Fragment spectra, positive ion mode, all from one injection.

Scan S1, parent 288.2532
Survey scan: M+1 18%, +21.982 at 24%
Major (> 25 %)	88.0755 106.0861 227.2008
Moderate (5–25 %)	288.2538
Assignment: [M+H]+ of C16H33NO3: Lauryl diethanolamide, CCCCCCCCCCCC(=O)N(CCO)CCO, or an isomer much like it. Likely class: Fatty Acyls. Eluted at 1418 s. Collision energy 30.
Possible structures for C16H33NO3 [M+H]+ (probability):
Lauryl diethanolamide, CCCCCCCCCCCC(=O)N(CCO)CCO: 0.16
other: 0.84
Peaks:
88.0755 = C4H10NO+
106.0861 = C4H12NO2+
227.2008 = C14H27O2+ (loss of C2H7NO)
288.2538 = C16H34NO3+ (precursor)

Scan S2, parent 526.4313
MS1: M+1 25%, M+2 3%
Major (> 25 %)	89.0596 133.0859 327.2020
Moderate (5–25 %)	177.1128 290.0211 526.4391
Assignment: Likely formula C27H56O8 ([M+NH4]+, ion C27H60NO8+). Likely class: Organooxygen compounds. Eluted at 1421 s. Collision energy 30.
Possible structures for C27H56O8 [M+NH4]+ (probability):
CCCCCCCCCCCCCOCCOCCOCCOCCOCCOCCOCCO: 0.19
CCCCCCCCCCCC(C)OCCOCCOCCOCCOCCOCCOCCO (in silico): 0.10
other: 0.71

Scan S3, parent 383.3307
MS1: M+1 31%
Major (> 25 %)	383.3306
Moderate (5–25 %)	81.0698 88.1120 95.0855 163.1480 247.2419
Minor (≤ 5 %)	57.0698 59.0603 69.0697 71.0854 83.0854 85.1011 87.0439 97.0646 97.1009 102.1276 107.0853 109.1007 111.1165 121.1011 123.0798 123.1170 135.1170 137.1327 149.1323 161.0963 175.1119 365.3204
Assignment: Composition C27H43O+; not identified further. Eluted at 1416 s. Collision energy 30.
Possible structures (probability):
Cholest-4,6-Dien-3-One, CC(C)CCCC(C)C1CCC2C3C=CC4=CC(=O)CCC4(C)C3CCC12C as [M+H]+: 0.50
3,5-cholestadien-7-one, CC(C)CCCC(C)C1CCC2C3C(=O)C=C4C=CCCC4(C)C3CCC12C as [M+H]+: 0.06
CC(C)CCCC(C)C1CCC2C3CC(O)C4=CC(=O)CCC4(C)C3CCC12C as [M+H-H2O]+: 0.03
other: 0.41
Peaks:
57.0698 = C4H9+
69.0697 = C5H9+
71.0854 = C5H11+
81.0698 = C6H9+
83.0854 = C6H11+
85.1011 = C6H13+
95.0855 = C7H11+
97.0646 = C6H9O+
97.1009 = C7H13+
107.0853 = C8H11+
109.1007 = C8H13+
111.1165 = C8H15+
121.1011 = C9H13+
123.0798 = C8H11O+
123.1170 = C9H15+
135.1170 = C10H15+
137.1327 = C10H17+
149.1323 = C11H17+
161.0963 = C11H13O+
163.1480 = C12H19+
175.1119 = C12H15O+
247.2419 = C18H31+
365.3204 = C27H41+ (loss of H2O)
383.3306 = C27H43O+ (precursor)

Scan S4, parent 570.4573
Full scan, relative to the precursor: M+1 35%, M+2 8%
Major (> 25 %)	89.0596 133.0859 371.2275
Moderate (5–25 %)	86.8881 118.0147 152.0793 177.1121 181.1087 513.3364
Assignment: Likely formula C29H60O9 ([M+NH4]+, ion C29H64NO9+). Likely class: Organooxygen compounds. Eluted at 1408 s. Collision energy 30.
Possible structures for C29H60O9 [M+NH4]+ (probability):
CCCCCCCCCCCC(C)OCCOCCOCCOCCOCCOCCOCCOCCO: 0.26
CCCCCCCCCCCCCOCCOCCOCCOCCOCCOCCOCCOCCO: 0.14
CCCCCCCCCCC(CC)OCCOCCOCCOCCOCCOCCOCCOCCO (in silico): 0.04
CCCCCCC(CCCCCC)OCCOCCOCCOCCOCCOCCOCCOCCO (in silico): 0.03
other: 0.53
Peaks:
89.0596 = C4H9O2+
133.0859 = C6H13O3+
177.1121 = C8H17O4+
371.2275 = C16H35O9+

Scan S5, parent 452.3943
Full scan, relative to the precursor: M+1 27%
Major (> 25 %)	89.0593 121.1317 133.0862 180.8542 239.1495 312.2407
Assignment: Likely formula C24H50O6 ([M+NH4]+, ion C24H54NO6+). Eluted at 1411 s. Collision energy 30.
Possible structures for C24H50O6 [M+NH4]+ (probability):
CCCCCCCCCCCCCCOCCOCCOCCOCCOCCO: 0.30
CCCCCCCCCCCCC(C)OCCOCCOCCOCCOCCO (in silico): 0.06
CCCCCCCCCCCC(CC)OCCOCCOCCOCCOCCO (in silico): 0.03
other: 0.61

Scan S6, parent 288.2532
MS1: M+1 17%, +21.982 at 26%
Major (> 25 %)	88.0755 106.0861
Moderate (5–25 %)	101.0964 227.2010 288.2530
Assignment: [M+H]+ of C16H33NO3: Lauryl diethanolamide, CCCCCCCCCCCC(=O)N(CCO)CCO, or an isomer much like it. Likely class: Fatty Acyls. Eluted at 1423 s. Collision energy 30.
Possible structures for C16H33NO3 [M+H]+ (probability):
Lauryl diethanolamide, CCCCCCCCCCCC(=O)N(CCO)CCO: 0.16
other: 0.84
Peaks:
88.0755 = C4H10NO+
101.0964 = C6H13O+
106.0861 = C4H12NO2+
227.2010 = C14H27O2+ (loss of C2H7NO)
288.2530 = C16H34NO3+ (precursor)

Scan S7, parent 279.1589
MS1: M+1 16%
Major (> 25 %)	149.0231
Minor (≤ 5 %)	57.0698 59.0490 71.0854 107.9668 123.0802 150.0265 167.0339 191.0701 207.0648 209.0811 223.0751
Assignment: Composition C16H23O4+; not identified further. Likely class: Benzene and substituted derivatives. Eluted at 1415 s. Collision energy 30.
Peaks:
57.0698 = C4H9+
149.0231 = C8H5O3+

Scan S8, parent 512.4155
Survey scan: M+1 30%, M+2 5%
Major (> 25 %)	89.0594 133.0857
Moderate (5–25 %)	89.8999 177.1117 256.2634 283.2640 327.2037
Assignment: Likely formula C26H54O8 ([M+NH4]+, ion C26H58NO8+). Likely class: Organooxygen compounds. Eluted at 1423 s. Collision energy 30.
Possible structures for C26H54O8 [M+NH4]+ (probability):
Dodecylheptaglycol, CCCCCCCCCCCCOCCOCCOCCOCCOCCOCCOCCO: 0.30
CCCCCCCCCCC(C)OCCOCCOCCOCCOCCOCCOCCO (in silico): 0.05
other: 0.65
Peaks:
89.0594 = C4H9O2+
133.0857 = C6H13O3+
177.1117 = C8H17O4+
256.2634 = C16H34NO+

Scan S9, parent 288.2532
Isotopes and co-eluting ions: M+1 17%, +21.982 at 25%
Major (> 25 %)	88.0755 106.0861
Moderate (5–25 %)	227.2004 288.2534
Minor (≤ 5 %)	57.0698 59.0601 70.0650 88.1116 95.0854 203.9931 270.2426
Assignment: C16H33NO3, seen as [M+H]+. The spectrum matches Lauryl diethanolamide, CCCCCCCCCCCC(=O)N(CCO)CCO (MSI level 2). Chain, branch and double-bond positions are not determined. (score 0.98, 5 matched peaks). Eluted at 1413 s. Collision energy 30.
Peaks:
70.0650 = C4H8N+
88.0755 = C4H10NO+
106.0861 = C4H12NO2+
227.2004 = C14H27O2+ (loss of C2H7NO)
270.2426 = C16H32NO2+ (loss of H2O)
288.2534 = C16H34NO3+ (precursor)

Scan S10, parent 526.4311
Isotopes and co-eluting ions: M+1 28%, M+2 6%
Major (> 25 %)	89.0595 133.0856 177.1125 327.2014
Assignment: Likely formula C27H56O8 ([M+NH4]+, ion C27H60NO8+). Likely class: Organooxygen compounds. Eluted at 1415 s. Collision energy 30.
Possible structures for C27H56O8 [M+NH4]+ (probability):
CCCCCCCCCCCCCOCCOCCOCCOCCOCCOCCOCCO: 0.19
CCCCCCCCCCCC(C)OCCOCCOCCOCCOCCOCCOCCO (in silico): 0.10
other: 0.71
Peaks:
327.2014 = C14H31O8+

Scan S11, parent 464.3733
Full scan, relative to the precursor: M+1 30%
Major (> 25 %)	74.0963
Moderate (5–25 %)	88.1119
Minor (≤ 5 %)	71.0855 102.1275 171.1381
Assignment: Tentative composition C28H50NO4+. Eluted at 1423 s. Collision energy 30.
Peaks:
74.0963 = C4H12N+
88.1119 = C5H14N+

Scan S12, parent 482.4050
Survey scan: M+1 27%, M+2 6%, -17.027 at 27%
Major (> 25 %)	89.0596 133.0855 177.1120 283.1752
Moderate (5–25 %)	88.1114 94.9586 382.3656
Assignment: Likely formula C25H52O7 ([M+NH4]+, ion C25H56NO7+). Likely class: Organooxygen compounds. Eluted at 1417 s. Collision energy 30.
Possible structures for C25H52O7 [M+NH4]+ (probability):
CCCCCCCCCCCCCOCCOCCOCCOCCOCCOCCO: 0.28
CCCCCCCCCCCC(C)OCCOCCOCCOCCOCCOCCO (in silico): 0.06
other: 0.66
Peaks:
283.1752 = C12H27O7+

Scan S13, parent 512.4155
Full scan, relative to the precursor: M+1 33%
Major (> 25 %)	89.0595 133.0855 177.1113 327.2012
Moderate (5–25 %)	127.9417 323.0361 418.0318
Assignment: Likely formula C26H54O8 ([M+NH4]+, ion C26H58NO8+). Eluted at 1412 s. Collision energy 30.
Possible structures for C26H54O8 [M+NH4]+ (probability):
Dodecylheptaglycol, CCCCCCCCCCCCOCCOCCOCCOCCOCCOCCOCCO: 0.30
CCCCCCCCCCC(C)OCCOCCOCCOCCOCCOCCOCCO (in silico): 0.05
other: 0.65
Peaks:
89.0595 = C4H9O2+
133.0855 = C6H13O3+
177.1113 = C8H17O4+
327.2012 = C14H31O8+

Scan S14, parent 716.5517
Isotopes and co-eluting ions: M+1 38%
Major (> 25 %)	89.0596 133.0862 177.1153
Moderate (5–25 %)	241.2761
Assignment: Composition C36H78NO12+; not identified further. Likely class: Organooxygen compounds. Eluted at 1421 s. Collision energy 30.
Peaks:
89.0596 = C4H9O2+
133.0862 = C6H13O3+
177.1153 = C11H15NO+•

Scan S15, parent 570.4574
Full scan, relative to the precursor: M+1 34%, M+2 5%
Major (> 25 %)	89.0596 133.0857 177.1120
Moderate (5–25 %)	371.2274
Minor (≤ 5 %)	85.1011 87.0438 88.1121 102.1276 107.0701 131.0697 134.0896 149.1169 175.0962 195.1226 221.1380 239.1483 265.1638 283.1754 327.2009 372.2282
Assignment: Likely formula C29H60O9 ([M+NH4]+, ion C29H64NO9+). Likely class: Organooxygen compounds. Eluted at 1413 s. Collision energy 30.
Possible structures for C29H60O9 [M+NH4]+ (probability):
CCCCCCCCCCCC(C)OCCOCCOCCOCCOCCOCCOCCOCCO: 0.26
CCCCCCCCCCCCCOCCOCCOCCOCCOCCOCCOCCOCCO: 0.14
CCCCCCCCCCC(CC)OCCOCCOCCOCCOCCOCCOCCOCCO (in silico): 0.04
CCCCCCC(CCCCCC)OCCOCCOCCOCCOCCOCCOCCOCCO (in silico): 0.03
other: 0.53
Peaks:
87.0438 = C4H7O2+
89.0596 = C4H9O2+
133.0857 = C6H13O3+
177.1120 = C8H17O4+
327.2009 = C14H31O8+
371.2274 = C16H35O9+

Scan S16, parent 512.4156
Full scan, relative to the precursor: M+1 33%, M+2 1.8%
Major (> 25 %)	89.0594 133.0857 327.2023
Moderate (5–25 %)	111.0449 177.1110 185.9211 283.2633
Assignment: Likely formula C26H54O8 ([M+NH4]+, ion C26H58NO8+). Likely class: Organooxygen compounds. Eluted at 1418 s. Collision energy 30.
Possible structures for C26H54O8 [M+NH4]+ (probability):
Dodecylheptaglycol, CCCCCCCCCCCCOCCOCCOCCOCCOCCOCCOCCO: 0.30
CCCCCCCCCCC(C)OCCOCCOCCOCCOCCOCCOCCO (in silico): 0.05
other: 0.65
Peaks:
89.0594 = C4H9O2+
133.0857 = C6H13O3+
177.1110 = C8H17O4+

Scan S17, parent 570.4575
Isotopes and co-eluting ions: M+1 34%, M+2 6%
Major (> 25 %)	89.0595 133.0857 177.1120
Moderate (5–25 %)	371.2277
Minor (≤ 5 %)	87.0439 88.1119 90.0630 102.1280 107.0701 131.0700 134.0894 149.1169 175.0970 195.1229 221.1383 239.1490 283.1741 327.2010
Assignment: Likely formula C29H60O9 ([M+NH4]+, ion C29H64NO9+). Likely class: Organooxygen compounds. Eluted at 1419 s. Collision energy 30.
Possible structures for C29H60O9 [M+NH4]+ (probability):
CCCCCCCCCCCC(C)OCCOCCOCCOCCOCCOCCOCCOCCO: 0.26
CCCCCCCCCCCCCOCCOCCOCCOCCOCCOCCOCCOCCO: 0.14
CCCCCCCCCCC(CC)OCCOCCOCCOCCOCCOCCOCCOCCO (in silico): 0.04
CCCCCCC(CCCCCC)OCCOCCOCCOCCOCCOCCOCCOCCO (in silico): 0.03
other: 0.53
Peaks:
87.0439 = C4H7O2+
89.0595 = C4H9O2+
133.0857 = C6H13O3+
177.1120 = C8H17O4+
371.2277 = C16H35O9+

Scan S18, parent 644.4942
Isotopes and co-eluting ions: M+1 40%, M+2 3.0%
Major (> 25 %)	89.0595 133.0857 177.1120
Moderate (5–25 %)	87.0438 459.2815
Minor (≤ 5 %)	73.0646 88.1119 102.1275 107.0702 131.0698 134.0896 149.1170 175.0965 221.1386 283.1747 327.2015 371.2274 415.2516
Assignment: Likely formula C32H66O11 ([M+NH4]+, ion C32H70NO11+). Eluted at 1409 s. Collision energy 30.
Possible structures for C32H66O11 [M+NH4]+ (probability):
CCCCCCCCCCCCOCCOCCOCCOCCOCCOCCOCCOCCOCCOCCO: 0.37
CC(C)CC(C)CC(CC(C)C)OCCOCCOCCOCCOCCOCCOCCOCCOCCOCCO: 0.06
CCCCCCCCCCC(C)OCCOCCOCCOCCOCCOCCOCCOCCOCCOCCO (in silico): 0.04
other: 0.53
Peaks:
87.0438 = C4H7O2+
89.0595 = C4H9O2+
131.0698 = C6H11O3+
133.0857 = C6H13O3+
177.1120 = C8H17O4+

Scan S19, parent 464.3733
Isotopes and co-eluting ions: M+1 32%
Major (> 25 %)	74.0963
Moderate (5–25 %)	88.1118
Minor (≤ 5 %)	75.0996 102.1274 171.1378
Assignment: Tentative composition C28H50NO4+. Eluted at 1411 s. Collision energy 30.
Peaks:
74.0963 = C4H12N+
88.1118 = C5H14N+

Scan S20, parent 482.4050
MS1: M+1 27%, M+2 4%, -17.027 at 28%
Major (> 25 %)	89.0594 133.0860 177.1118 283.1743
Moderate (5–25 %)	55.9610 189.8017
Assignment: Likely formula C25H52O7 ([M+NH4]+, ion C25H56NO7+). Likely class: Organooxygen compounds. Eluted at 1411 s. Collision energy 30.
Possible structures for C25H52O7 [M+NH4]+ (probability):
CCCCCCCCCCCCCOCCOCCOCCOCCOCCOCCO: 0.28
CCCCCCCCCCCC(C)OCCOCCOCCOCCOCCOCCO (in silico): 0.06
other: 0.66
Peaks:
283.1743 = C12H27O7+

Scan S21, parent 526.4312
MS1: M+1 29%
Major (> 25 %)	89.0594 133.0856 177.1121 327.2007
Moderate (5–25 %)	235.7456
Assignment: Likely formula C27H56O8 ([M+NH4]+, ion C27H60NO8+). Eluted at 1410 s. Collision energy 30.
Possible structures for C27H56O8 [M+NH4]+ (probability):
CCCCCCCCCCCCCOCCOCCOCCOCCOCCOCCOCCO: 0.19
CCCCCCCCCCCC(C)OCCOCCOCCOCCOCCOCCOCCO (in silico): 0.10
other: 0.71
Peaks:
327.2007 = C14H31O8+

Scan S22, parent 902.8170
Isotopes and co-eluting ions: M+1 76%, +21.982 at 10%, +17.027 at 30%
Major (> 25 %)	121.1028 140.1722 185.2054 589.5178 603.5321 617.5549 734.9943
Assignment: Level 3: TG 54:3 | C57H104O6 | [M+NH4]+. Only the total of carbons and double bonds is known. Eluted at 1408 s. Collision energy 30.
Peaks:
589.5178 = C38H69O4+
603.5321 = C39H71O4+

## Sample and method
Instrument: Thermo Orbitrap ID-X Tribrid
Run type: pooled QC
Method: positive mode lipidomics, C18
Run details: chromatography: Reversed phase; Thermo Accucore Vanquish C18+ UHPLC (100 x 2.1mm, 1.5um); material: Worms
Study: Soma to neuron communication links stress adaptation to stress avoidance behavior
